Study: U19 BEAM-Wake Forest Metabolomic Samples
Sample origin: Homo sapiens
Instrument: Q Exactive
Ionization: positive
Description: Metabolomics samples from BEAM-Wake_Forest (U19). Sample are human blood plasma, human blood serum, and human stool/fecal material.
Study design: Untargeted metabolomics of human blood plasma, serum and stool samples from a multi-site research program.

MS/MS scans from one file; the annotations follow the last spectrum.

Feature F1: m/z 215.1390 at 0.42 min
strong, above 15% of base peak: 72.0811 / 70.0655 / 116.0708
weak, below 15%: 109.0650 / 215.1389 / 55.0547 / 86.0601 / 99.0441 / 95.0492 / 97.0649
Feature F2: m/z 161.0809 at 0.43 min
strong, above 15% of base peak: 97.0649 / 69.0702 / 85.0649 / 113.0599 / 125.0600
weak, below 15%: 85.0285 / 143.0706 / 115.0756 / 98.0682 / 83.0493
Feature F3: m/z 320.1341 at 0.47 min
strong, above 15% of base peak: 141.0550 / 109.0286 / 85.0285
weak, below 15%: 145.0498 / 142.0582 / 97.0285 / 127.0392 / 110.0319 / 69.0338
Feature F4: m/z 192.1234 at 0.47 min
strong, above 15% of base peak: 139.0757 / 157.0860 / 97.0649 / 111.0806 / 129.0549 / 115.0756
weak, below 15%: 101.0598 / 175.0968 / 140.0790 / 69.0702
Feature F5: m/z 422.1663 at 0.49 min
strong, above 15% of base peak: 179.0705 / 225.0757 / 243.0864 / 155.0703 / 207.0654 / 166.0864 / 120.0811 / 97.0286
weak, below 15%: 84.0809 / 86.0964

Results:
F1 (215.1390): C10H19N2O3+; most likely C10H18N2O3 as [M+H]+. No structure assigned. Class: Carboxylic acids and derivatives.
Fragment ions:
  55.0547 C4H7+
  70.0655 C4H8N+
  72.0811 C4H10N+
  86.0601 C4H8NO+
  95.0492 C6H7O+
  97.0649 C6H9O+
  99.0441 C5H7O2+
  109.0650 C7H9O+
  116.0708 C5H10NO2+ (C5H9NO lost)
  215.1389 C10H19N2O3+ precursor
F2 (161.0809): C7H13O4+; most likely C7H12O4 as [M+H]+. No structure assigned.
Fragment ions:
  69.0702 C5H9+ (C2H4O4 lost)
  83.0493 C5H7O+ (C2H6O3 lost)
  85.0285 C4H5O2+ (C3H8O2 lost)
  85.0649 C5H9O+ (C2H4O3 lost)
  97.0649 C6H9O+ (CH2O2 + H2O lost)
  113.0599 C6H9O2+ (CH4O2 lost)
  115.0756 C6H11O2+ (CH2O2 lost)
  125.0600 C7H9O2+ (2 H2O lost)
  143.0706 C7H11O3+ (H2O lost)
F3 (320.1341): The ion is C13H22NO8+. Class: Organooxygen compounds.
Fragment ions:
  85.0285 C4H5O2+
  97.0285 C5H5O2+
  109.0286 C6H5O2+
  127.0392 C6H7O3+
  141.0550 C7H9O3+
  145.0498 C6H9O4+
F4 (192.1234): C8H18NO4+; most likely C8H14O4 as [M+NH4]+. No structure assigned.
Fragment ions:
  69.0702 C5H9+
  97.0649 C6H9O+ (C2H9NO3 lost)
  101.0598 C5H9O2+ (C3H9NO2 lost)
  111.0806 C7H11O+ (CH7NO3 lost)
  115.0756 C6H11O2+ (C2H7NO2 lost)
  129.0549 C6H9O3+ (C2H9NO lost)
  139.0757 C8H11O2+ (2 H2O + NH3 lost)
  157.0860 C8H13O3+ (H2O + NH3 lost)
  175.0968 C8H15O4+ (NH3 lost)
F5 (422.1663): The ion is C17H28NO11+.
Fragment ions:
  97.0286 C5H5O2+
  155.0703 C8H11O3+
  166.0864 C9H12NO2+
  179.0705 C10H11O3+
  207.0654 C11H11O4+
  225.0757 C11H13O5+
  243.0864 C11H15O6+
